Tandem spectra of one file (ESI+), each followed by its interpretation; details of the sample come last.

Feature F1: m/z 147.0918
55.0540 / 8 <C4H7+ loss of C5H4N2>;
64.9269 / 55;
67.0539 / 2;
77.0383 / 2;
79.0538 / 17 <C6H7+ loss of C3H4N2>;
91.0538 / 14 <C7H7+ loss of C2H4N2>;
93.0695 / 1;
95.0487 / 7;
103.0538 / 6 <C8H7+ loss of CH4N2>;
105.0694 / 100 <C8H9+ loss of CH2N2>;
105.9534 / 8;
106.0648 / 2;
117.0694 / 4;
119.0852 / 17;
123.9640 / 6;
124.0143 / 2;
132.0679 / 2;
147.0913 / 19 <C9H11N2+ precursor>
Likely formula C9H10N2 ([M+H]+, ion C9H11N2+). Estimated probability 0.97. RT = 11.2 min

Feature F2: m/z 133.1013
55.0539 / 10 <C4H7+ loss of C6H6>;
65.0384 / 6 <C5H5+ loss of C5H8>;
79.0538 / 25 <C6H7+ loss of C4H6>;
89.0014 / 22;
91.0538 / 58 <C7H7+ loss of C3H6>;
93.0696 / 7 <C7H9+ loss of C3H4>;
95.0487 / 15;
98.0069 / 7;
103.0539 / 8 <C8H7+ loss of C2H6>;
105.0694 / 100 <C8H9+ loss of C2H4>;
115.0538 / 10;
116.0613 / 4;
117.0694 / 12 <C9H9+ loss of CH4>;
117.9591 / 29;
118.0773 / 8;
118.9597 / 10;
131.0853 / 6;
133.1011 / 16 <C10H13+ precursor>
The ion is C10H13+. Estimated probability 1.00. RT = 11.3 min

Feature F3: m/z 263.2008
55.0540 / 26 <C4H7+>;
67.0539 / 31 <C5H7+ loss of C12H20O2>;
69.0695 / 14 <C5H9+ loss of C12H18O2>;
79.0539 / 18 <C6H7+ loss of C11H20O2>;
81.0695 / 69 <C6H9+ loss of C11H18O2>;
91.0538 / 24 <C7H7+ loss of C10H20O2>;
93.0695 / 41 <C7H9+ loss of C10H18O2>;
95.0852 / 95 <C7H11+ loss of C10H16O2>;
105.0331 / 20 <C7H5O+ loss of C10H22O>;
105.0695 / 100 <C8H9+ loss of C9H18O2>;
107.0851 / 67 <C8H11+ loss of C9H16O2>;
109.1008 / 43 <C8H13+ loss of C9H14O2>;
119.0852 / 81 <C9H11+ loss of C8H16O2>;
121.1008 / 37 <C9H13+ loss of C8H14O2>;
123.1168 / 13 <C9H15+ loss of C8H12O2>;
133.1008 / 51 <C10H13+ loss of C7H14O2>;
147.1164 / 50 <C11H15+ loss of C6H12O2>;
161.1317 / 20 <C12H17+ loss of C5H10O2>
The ion is C17H27O2+. Class: Prenol lipids. Estimated probability 1.00. RT = 11.3 min

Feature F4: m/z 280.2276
58.0649 / 19 <C3H8N+>;
60.0441 / 19;
67.0539 / 28 <C5H7+>;
69.0695 / 39 <C5H9+>;
72.0804 / 17 <C4H10N+>;
81.0694 / 96 <C6H9+ loss of C11H21NO2>;
84.0804 / 20 <C5H10N+ loss of C12H20O2>;
93.0695 / 34 <C7H9+ loss of C10H21NO2>;
95.0851 / 58 <C7H11+ loss of C10H19NO2>;
105.0694 / 30 <C8H9+ loss of C9H21NO2>;
107.0851 / 44 <C8H11+ loss of C9H19NO2>;
109.1007 / 100 <C8H13+ loss of C9H17NO2>;
114.0906 / 16 <C6H12NO+ loss of C11H18O>;
119.0852 / 22 <C9H11+ loss of C8H19NO2>;
121.1011 / 19 <C9H13+ loss of C8H17NO2>;
123.1164 / 21 <C9H15+ loss of C8H15NO2>;
147.1165 / 23 <C11H15+ loss of C6H15NO2>;
238.2170 / 17
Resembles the [M+H-H2O]+ spectrum of FA 18:2;O (m/z 279.2319); the precursor differs by +N -CH. That gives C17H30NO2+. The formula is firmer than the structure. RT = 11.3 min

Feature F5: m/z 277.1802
57.0698 / 7 <C4H9+>;
67.0540 / 7 <C5H7+>;
79.0538 / 10 <C6H7+ loss of C11H18O3>;
81.0695 / 38 <C6H9+ loss of C11H16O3>;
91.0541 / 5 <C7H7+ loss of C10H18O3>;
93.0696 / 7 <C7H9+ loss of C10H16O3>;
95.0853 / 5 <C7H11+ loss of C10H14O3>;
107.0854 / 6 <C8H11+ loss of C9H14O3>;
109.0645 / 17 <C7H9O+ loss of C10H16O2>;
111.0437 / 11 <C6H7O2+ loss of C11H18O>;
119.0853 / 4 <C9H11+ loss of C8H14O3>;
133.1001 / 5 <C10H13+ loss of C7H12O3>;
135.1164 / 5 <C10H15+ loss of C7H10O3>;
137.0594 / 100 <C8H9O2+ loss of C9H16O>;
147.0443 / 5 <C9H7O2+ loss of C8H18O>;
147.1156 / 4;
151.0750 / 4 <C9H11O2+ loss of C8H14O>;
254.8481 / 3
The ion is C17H25O3+. Estimated probability 1.00. RT = 11.3 min

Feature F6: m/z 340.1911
69.0695 / 15 <C5H9+>;
84.0804 / 16 <C5H10N+>;
85.0882 / 4;
86.0960 / 8 <C5H12N+>;
103.0538 / 15 <C8H7+>;
112.0753 / 100 <C6H10NO+>;
131.0488 / 74 <C9H7O+>;
135.0438 / 4 <C8H7O2+>;
136.0753 / 2;
138.0911 / 17 <C8H12NO+>;
150.0911 / 3;
151.0989 / 3;
161.0594 / 27 <C10H9O2+ loss of C11H17NO>;
164.1067 / 14 <C10H14NO+ loss of C11H12O2>;
178.1224 / 3;
179.1303 / 24 <C11H17NO+•>;
187.0751 / 2;
227.1066 / 2
The ion is C21H26NO3+. Class: Benzodioxoles. Estimated probability 0.99. RT = 11.5 min

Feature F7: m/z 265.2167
55.0540 / 51 <C4H7+>;
57.0696 / 11 <C4H9+>;
67.0539 / 68 <C5H7+ loss of C12H22O2>;
69.0695 / 45 <C5H9+ loss of C12H20O2>;
79.0539 / 23 <C6H7+ loss of C11H22O2>;
81.0695 / 98 <C6H9+ loss of C11H20O2>;
83.0852 / 9 <C6H11+ loss of C11H18O2>;
91.0539 / 18 <C7H7+ loss of C10H22O2>;
93.0695 / 91 <C7H9+ loss of C10H20O2>;
95.0487 / 6 <C6H7O+ loss of C11H22O>;
95.0852 / 86 <C7H11+ loss of C10H18O2>;
105.0696 / 11 <C8H9+ loss of C9H20O2>;
107.0852 / 100 <C8H11+ loss of C9H18O2>;
109.1008 / 78 <C8H13+ loss of C9H16O2>;
121.1009 / 32 <C9H13+ loss of C8H16O2>;
123.1165 / 22 <C9H15+ loss of C8H14O2>;
135.1165 / 29 <C10H15+ loss of C7H14O2>;
149.1324 / 9 <C11H17+ loss of C6H12O2>
The ion is C17H29O2+. Class: Fatty Acyls. Estimated probability 1.00. RT = 11.5 min

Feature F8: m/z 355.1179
103.0540 / 3;
129.0693 / 4;
131.0489 / 19 <C9H7O+>;
135.0438 / 100 <C8H7O2+>;
157.0641 / 5 <C11H9O+ loss of C9H10O5>;
158.0683 / 4;
161.0594 / 8 <C10H9O2+ loss of C10H10O4>;
173.0600 / 3;
187.0751 / 4;
188.0788 / 4;
204.8890 / 3;
214.8736 / 12;
218.8674 / 3;
231.0808 / 3;
261.0908 / 5 <C18H13O2+ loss of C2H6O4>;
289.0874 / 2;
290.8900 / 4;
308.9001 / 8
Likely formula C20H18O6 ([M+H]+, ion C20H19O6+). Class: Furanoid lignans. Estimated probability 0.98. RT = 11.7 min.
Chance of each structure for C20H18O6 [M+H]+: 0.58 Hinokinin, O=C1OCC(Cc2ccc3c(c2)OCO3)C1Cc1ccc2c(c1)OCO2; 0.42 something else

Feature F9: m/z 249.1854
55.9341 / 1;
57.0696 / 100 <C4H9+ loss of C12H16O2>;
117.0696 / 3;
118.0775 / 8;
137.0595 / 29 <C8H9O2+ loss of C8H16>;
145.1008 / 3;
150.0674 / 4;
160.1245 / 3;
161.0957 / 2;
175.1118 / 3;
193.1022 / 2;
193.1223 / 43 <C12H17O2+ loss of C4H8>;
249.1852 / 4 <C16H25O2+ precursor>
The ion is C16H25O2+. Estimated probability 1.00. RT = 11.8 min

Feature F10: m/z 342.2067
64.9856 / 4;
69.0696 / 13 <C5H9+>;
84.0804 / 11 <C5H10N+ tetrahydropyridinium (piperidine type)>;
86.0960 / 51 <C5H12N+ (piece *N1CCCCC1)>;
98.0961 / 9 <C6H12N+>;
112.0752 / 26 <C6H10NO+ (piece *C(=O)N1CCCCC1)>;
131.0490 / 14 <C9H7O+>;
135.0438 / 100 <C8H7O2+>;
161.0596 / 15 <C10H9O2+ (piece *CC=Cc1ccc2c(c1)OCO2)>;
168.8576 / 4;
173.0618 / 5;
199.1102 / 7 <C14H15O+ loss of C7H13NO2>;
229.1220 / 17 <C15H17O2+ (piece *C=CCCCCC=Cc1ccc2c(c1)OCO2)>
[M+H]+, C21H27NO3, O=C(C=CCCCCC=Cc1ccc2c(c1)OCO2)N1CCCCC1, Pipernonaline [level 2] No standard was run, so an isomer is possible. Compound class: Organoheterocyclic compounds > Benzodioxoles. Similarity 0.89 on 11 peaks. RT = 11.9 min

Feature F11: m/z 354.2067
70.0648 / 7 <C4H8N+>;
72.0805 / 23 <C4H10N+>;
79.0538 / 2;
84.0804 / 10 <C5H10N+>;
91.0539 / 7 <C7H7+>;
98.0597 / 38 <C5H8NO+>;
103.0538 / 3;
126.0909 / 6 <C7H12NO+>;
131.0489 / 12 <C9H7O+>;
133.1009 / 4 <C10H13+>;
135.0437 / 100 <C8H7O2+>;
161.0594 / 5 <C10H9O2+ loss of C12H19NO>;
173.0595 / 3;
175.0755 / 2;
185.0595 / 3;
185.0959 / 3;
187.0753 / 3;
215.1070 / 2
The ion is C22H28NO3+. Class: Benzodioxoles. Estimated probability 1.00. RT = 12.0 min

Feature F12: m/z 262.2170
60.0445 / 22 <C2H6NO+>;
69.0700 / 21 <C5H9+ loss of C12H19NO>;
81.0700 / 69 <C6H9+ loss of C11H19NO>;
84.0810 / 17 <C5H10N+ loss of C12H18O>;
91.0547 / 19 <C7H7+ loss of C10H21NO>;
93.0701 / 48 <C7H9+ loss of C10H19NO>;
95.0859 / 42 <C7H11+ loss of C10H17NO>;
105.0702 / 100 <C8H9+ loss of C9H19NO>;
107.0859 / 43 <C8H11+ loss of C9H17NO>;
109.1015 / 34 <C8H13+ loss of C9H15NO>;
119.0861 / 53 <C9H11+ loss of C8H17NO>;
121.1020 / 26;
123.1172 / 16 <C9H15+ loss of C8H13NO>;
133.1019 / 47;
135.1174 / 30 <C10H15+ loss of C7H13NO>;
147.1175 / 58;
161.1332 / 23;
203.1805 / 64
The ion is C17H28NO+. Estimated probability 0.99. RT = 12.0 min

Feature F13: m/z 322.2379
60.0441 / 33 <C2H6NO+>;
69.0695 / 16 <C5H9+>;
72.0804 / 45 <C4H10N+>;
79.0539 / 16 <C6H7+>;
81.0695 / 56 <C6H9+>;
84.0804 / 41 <C5H10N+>;
91.0539 / 13 <C7H7+>;
93.0695 / 100 <C7H9+>;
95.0852 / 27 <C7H11+>;
105.0695 / 31 <C8H9+>;
107.0851 / 76 <C8H11+>;
109.1009 / 31 <C8H13+>;
119.0852 / 32 <C9H11+>;
121.1008 / 23 <C9H13+>;
133.1009 / 23 <C10H13+ loss of C9H19NO3>;
135.1165 / 79 <C10H15+ loss of C9H17NO3>;
147.1165 / 29 <C11H15+ loss of C8H17NO3>;
153.1271 / 23 <C10H17O+ loss of C9H15NO2>
The ion is C19H32NO3+. Estimated probability 1.00. RT = 12.0 min

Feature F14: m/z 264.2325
55.0542 / 4 <C4H7+>;
60.0441 / 82 <C2H6NO+>;
63.9643 / 3;
67.0541 / 6 <C5H7+ loss of C12H23NO>;
69.0698 / 7 <C5H9+ loss of C12H21NO>;
79.0539 / 4;
81.0695 / 37 <C6H9+ loss of C11H21NO>;
91.0538 / 3;
93.0695 / 31 <C7H9+ loss of C10H21NO>;
95.0851 / 13 <C7H11+ loss of C10H19NO>;
107.0850 / 18 <C8H11+ loss of C9H19NO>;
109.1008 / 11 <C8H13+ loss of C9H17NO>;
121.1008 / 100 <C9H13+ loss of C8H17NO>;
123.1163 / 6 <C9H15+ loss of C8H15NO>;
135.1161 / 6 <C10H15+ loss of C7H15NO>;
149.1321 / 22 <C11H17+ loss of C6H13NO>;
182.1759 / 3;
210.8047 / 3
The ion is C17H30NO+. Class: Prenol lipids. Estimated probability 1.00. RT = 12.1 min

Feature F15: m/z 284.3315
57.0696 / 25 <C4H9+>;
58.0651 / 5 <C3H8N+>;
60.0805 / 98 <C3H10N+>;
71.0852 / 7 <C5H11+>;
85.1009 / 4 <C6H13+ loss of C13H29N>;
113.9633 / 7;
115.9637 / 4;
221.7828 / 4;
233.8984 / 5;
274.2745 / 3;
284.3312 / 100 <C19H42N+ precursor>
Likely formula C19H42N ([M]+, ion C19H42N+). Class: Organonitrogen compounds. Estimated probability 0.99. RT = 12.1 min.
Chance of each structure for C19H42N [M]+: 0.17 cetrimonium, CCCCCCCCCCCCCCCC[N+](C)(C)C; 0.83 something else

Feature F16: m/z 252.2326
55.0540 / 45 <C4H7+ loss of C12H23NO>;
72.0804 / 97 <C4H10N+ loss of C12H20O>;
96.9370 / 6;
98.0596 / 100 <C5H8NO+ loss of C11H22>;
114.9477 / 7;
126.0912 / 12 <C7H12NO+ loss of C9H18>;
137.9637 / 29;
140.1062 / 11 <C8H14NO+ loss of C8H16>;
144.9609 / 5;
153.9856 / 6;
154.1221 / 8 <C9H16NO+ loss of C7H14>;
155.9742 / 13;
182.1528 / 8 <C11H20NO+ loss of C5H10>;
210.0831 / 6
The ion is C16H30NO+. Class: Pyrrolidines. Estimated probability 1.00. RT = 12.2 min

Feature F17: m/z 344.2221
69.0695 / 8 <C5H9+>;
84.0804 / 11 <C5H10N+ tetrahydropyridinium (piperidine type)>;
86.0960 / 46 <C5H12N+ (piece *N1CCCCC1)>;
95.0852 / 1;
98.0960 / 6 <C6H12N+>;
112.0753 / 20 <C6H10NO+ (piece *C(=O)N1CCCCC1)>;
133.0643 / 1;
135.0436 / 100 <C8H7O2+>;
145.0646 / 1;
149.0594 / 1 <C9H9O2+ (piece *C=Cc1ccc2c(c1)OCO2)>;
154.1223 / 3 <C9H16NO+ (piece *CCCC(=O)N1CCCCC1)>;
168.1380 / 2 <C10H18NO+ (piece *CCCCC(=O)N1CCCCC1)>;
177.0907 / 1;
222.1852 / 3 <C14H24NO+ (piece *C=CCCCCCCC(=O)N1CCCCC1)>;
344.2220 / 1 <C21H30NO3+ precursor>
Putatively Piperolein B (C21H29NO3, [M+H]+): O=C(CCCCCCC=Cc1ccc2c(c1)OCO2)N1CCCCC1. Compound class: Organoheterocyclic compounds / Benzodioxoles. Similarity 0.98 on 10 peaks. RT = 12.3 min

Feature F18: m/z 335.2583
67.0539 / 6 <C5H7+>;
69.0696 / 12 <C5H9+>;
71.0852 / 6 <C5H11+>;
81.0695 / 14 <C6H9+>;
93.0695 / 10 <C7H9+>;
95.0488 / 7 <C6H7O+>;
95.0852 / 10 <C7H11+>;
105.0695 / 11 <C8H9+>;
107.0852 / 9 <C8H11+>;
109.0645 / 27 <C7H9O+>;
119.0853 / 10 <C9H11+>;
121.0645 / 6 <C8H9O+>;
121.1008 / 6 <C9H13+>;
133.1010 / 8 <C10H13+>;
135.1167 / 6 <C10H15+>;
161.1323 / 5 <C12H17+ loss of C9H18O3>;
165.1274 / 100 <C11H17O+ loss of C10H18O2>;
177.1276 / 8 <C12H17O+ loss of C9H18O2>
Likely formula C21H34O3 ([M+H]+, ion C21H35O3+). Estimated probability 0.79. RT = 12.5 min

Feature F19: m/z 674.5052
87.0436 / 11 <C4H7O2+>;
89.0592 / 100 <C4H9O2+>;
133.0854 / 39 <C6H13O3+>;
177.1116 / 7 <C8H17O4+>;
184.0723 / 3;
581.8270 / 3
Likely formula C33H68O12 ([M+NH4]+, ion C33H72NO12+). Class: Organooxygen compounds. Estimated probability 0.93. RT = 12.7 min.
Chance of each structure for C33H68O12 [M+NH4]+: 0.26 CCCCCCCCCCCOCCOCCOCCOCCOCCOCCOCCOCCOCCOCCOCCO; 0.04 CCCCCCCCCC(C)OCCOCCOCCOCCOCCOCCOCCOCCOCCOCCOCCO (in silico); 0.70 something else

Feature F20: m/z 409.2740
81.0696 / 24 <C6H9+>;
93.0695 / 41 <C7H9+>;
95.0487 / 44 <C6H7O+>;
95.0852 / 27 <C7H11+>;
105.0695 / 100 <C8H9+>;
107.0852 / 24 <C8H11+>;
109.1008 / 32 <C8H13+>;
119.0852 / 77 <C9H11+>;
123.0799 / 17 <C8H11O+>;
131.0852 / 17 <C10H11+>;
133.1010 / 21 <C10H13+>;
145.1010 / 53 <C11H13+>;
147.0802 / 22 <C10H11O+>;
147.1165 / 55 <C11H15+>;
149.0961 / 16 <C10H13O+>;
151.0751 / 25 <C9H11O2+>;
157.1007 / 29 <C12H13+>;
165.0907 / 37 <C10H13O2+>
The ion is C27H37O3+. Estimated probability 0.99. RT = 13.0 min

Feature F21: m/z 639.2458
414.1453 / 10;
465.1913 / 17;
479.2083 / 30;
480.2157 / 24 <C31H30NO4+ loss of C4H5N3O4>;
489.2271 / 9;
491.2431 / 9;
506.1973 / 21;
507.2390 / 21;
508.2462 / 15 <C33H34NO4+ loss of C2HN3O4>;
517.2230 / 77 <C32H29N4O3+ loss of C3H6O5>;
523.2269 / 9;
535.2332 / 58;
537.2131 / 18;
551.2280 / 16 <C32H31N4O5+ loss of C3H4O3>;
552.2366 / 100 <C34H34NO6+ loss of CHN3O2>;
561.2125 / 35 <C33H29N4O5+ loss of C2H6O3>;
579.2240 / 42;
621.2325 / 13 <C35H33N4O7+ loss of H2O>
Likely formula C35H34N4O8 ([M+H]+, ion C35H35N4O8+). Class: Tetrapyrroles and derivatives. Estimated probability 0.94. RT = 13.2 min

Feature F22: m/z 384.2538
67.0539 / 5 <C5H7+>;
79.0538 / 3 <C6H7+>;
81.0695 / 4 <C6H9+>;
86.0960 / 17 <C5H12N+>;
93.0695 / 3 <C7H9+>;
95.0851 / 3 <C7H11+>;
103.0538 / 3 <C8H7+>;
107.0487 / 2 <C7H7O+>;
123.0437 / 5 <C7H7O2+>;
131.0488 / 13 <C9H7O+>;
135.0437 / 100 <C8H7O2+>;
145.0645 / 3 <C10H9O+>;
149.0594 / 4 <C9H9O2+>;
157.0644 / 3;
161.0593 / 11 <C10H9O2+>;
173.0596 / 4 <C11H9O2+>;
175.0752 / 5 <C11H11O2+>;
187.0751 / 5 <C12H11O2+ loss of C12H23NO>
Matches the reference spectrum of guineensine. Formula C24H33NO3, ion [M+H]+, structure CC(C)CNC(=O)C=CC=CCCCCCCC=Cc1ccc2c(c1)OCO2. Chain, branch and double-bond positions are not determined. (Benzodioxoles). RT = 13.3 min

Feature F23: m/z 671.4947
87.0437 / 13 <C4H7O2+>;
89.0593 / 100 <C4H9O2+>;
133.0856 / 42 <C6H13O3+>;
223.1032 / 4;
384.7411 / 8;
396.7531 / 5;
461.4991 / 4;
514.2612 / 8
Likely formula C34H70O12 ([M+H]+, ion C34H71O12+). Class: Organooxygen compounds. Estimated probability 0.96. RT = 13.4 min.
Chance of each structure for C34H70O12 [M+H]+: 0.46 CCCCCCCCCCCCOCCOCCOCCOCCOCCOCCOCCOCCOCCOCCOCCO; 0.54 something else

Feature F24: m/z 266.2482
55.0540 / 35 <C4H7+>;
57.0696 / 2;
69.0695 / 7 <C5H9+ loss of C12H23NO>;
70.0647 / 8 <C4H8N+ loss of C13H24O>;
72.0804 / 100 <C4H10N+ loss of C13H22O>;
81.0694 / 2;
83.0851 / 2;
95.0851 / 2;
97.0647 / 1;
97.1008 / 3;
98.0596 / 100 <C5H8NO+ loss of C12H24>;
121.1008 / 2;
126.0909 / 4 <C7H12NO+ loss of C10H20>;
140.1066 / 22 <C8H14NO+ loss of C9H18>;
154.1222 / 10 <C9H16NO+ loss of C8H16>;
168.1382 / 6 <C10H18NO+ loss of C7H14>;
182.1538 / 3;
266.2477 / 9 <C17H32NO+ precursor>
The ion is C17H32NO+. Class: Pyrrolidines. Estimated probability 1.00. RT = 13.5 min

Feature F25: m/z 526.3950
87.0436 / 27 <C4H7O2+>;
89.0593 / 100 <C4H9O2+>;
103.0386 / 64 <C4H7O3+>;
103.0749 / 4 <C5H11O2+>;
131.0699 / 8 <C6H11O3+>;
133.0856 / 55 <C6H13O3+>;
147.0650 / 5 <C6H11O4+>;
175.0968 / 4 <C8H15O4+>;
177.1120 / 5 <C8H17O4+>;
491.6807 / 3
Likely formula C26H52O9 ([M+NH4]+, ion C26H56NO9+). Class: Carboxylic acids and derivatives. Estimated probability 0.98. RT = 13.5 min.
Chance of each structure for C26H52O9 [M+NH4]+: 0.12 CCCCCCCCCCCCOC(=O)COCCOCCOCCOCCOCCOCCO (in silico); 0.88 something else

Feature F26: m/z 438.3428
87.0437 / 20 <C4H7O2+>;
89.0593 / 100 <C4H9O2+>;
95.1128 / 3;
103.0386 / 42 <C4H7O3+>;
103.0754 / 4 <C5H11O2+>;
121.0857 / 8 <C5H13O3+>;
131.0700 / 12 <C6H11O3+>;
133.0855 / 48 <C6H13O3+>;
151.0961 / 5 <C6H15O4+>;
177.1116 / 3;
207.1223 / 4 <C9H19O5+>;
224.1694 / 3;
239.1491 / 4 <C10H23O6+ loss of C12H25NO>;
401.1288 / 3
Likely formula C22H44O7 ([M+NH4]+, ion C22H48NO7+). Class: Carboxylic acids and derivatives. Estimated probability 0.95. RT = 13.5 min.
Chance of each structure for C22H44O7 [M+NH4]+: 0.12 CCCCCCCCCCCCOC(=O)COCCOCCOCCOCCO (in silico); 0.05 3,6,9,12,15-Pentaoxaheptacosanoicacid, CCCCCCCCCCCCOCCOCCOCCOCCOCC(=O)O; 0.83 something else

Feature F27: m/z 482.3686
87.0387 / 3;
87.0436 / 20 <C4H7O2+>;
87.0491 / 5;
89.0593 / 100 <C4H9O2+>;
95.0853 / 3;
103.0385 / 44 <C4H7O3+>;
103.0753 / 4 <C5H11O2+>;
131.0701 / 9 <C6H11O3+>;
133.0855 / 48 <C6H13O3+>;
175.0964 / 5 <C8H15O4+>;
177.1118 / 8 <C8H17O4+>;
183.1745 / 5 <C12H23O+>;
262.0879 / 3;
458.5010 / 3
Likely formula C24H48O8 ([M+NH4]+, ion C24H52NO8+). Class: Carboxylic acids and derivatives. Estimated probability 0.97. RT = 13.6 min

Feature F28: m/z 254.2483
55.0540 / 3;
57.0696 / 13 <C4H9+ loss of C12H23NO>;
70.0648 / 3;
71.0851 / 3;
72.0804 / 100 <C4H10N+ loss of C12H22O>;
95.0851 / 2;
98.0596 / 4;
128.1066 / 6 <C7H14NO+ loss of C9H18>;
142.1223 / 8 <C8H16NO+ loss of C8H16>;
156.1380 / 3;
170.1537 / 1;
254.2479 / 76 <C16H32NO+ precursor>
The ion is C16H32NO+. Class: Pyrrolidines. Estimated probability 1.00. RT = 13.6 min

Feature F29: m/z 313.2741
67.0540 / 60 <C5H7+>;
69.0696 / 41 <C5H9+>;
71.0853 / 100 <C5H11+>;
79.0537 / 6 <C6H7+>;
81.0696 / 66 <C6H9+>;
83.0853 / 35 <C6H11+>;
85.1008 / 50 <C6H13+>;
89.0593 / 17;
93.0695 / 4 <C7H9+>;
95.0852 / 92 <C7H11+>;
97.0646 / 5 <C6H9O+>;
97.1010 / 21 <C7H13+>;
103.0749 / 10 <C5H11O2+>;
109.1009 / 38 <C8H13+>;
123.1170 / 10 <C9H15+ loss of C10H22O3>;
134.1121 / 4;
237.7497 / 5;
238.2691 / 4
The ion is C19H37O3+. Class: Glycerolipids. Estimated probability 1.00. RT = 13.8 min

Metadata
Organism: Piper nigrum
Study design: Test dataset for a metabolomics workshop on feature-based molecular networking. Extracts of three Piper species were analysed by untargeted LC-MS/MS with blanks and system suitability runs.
Method: Orbitrap ID-X, LC-MS/MS
Project: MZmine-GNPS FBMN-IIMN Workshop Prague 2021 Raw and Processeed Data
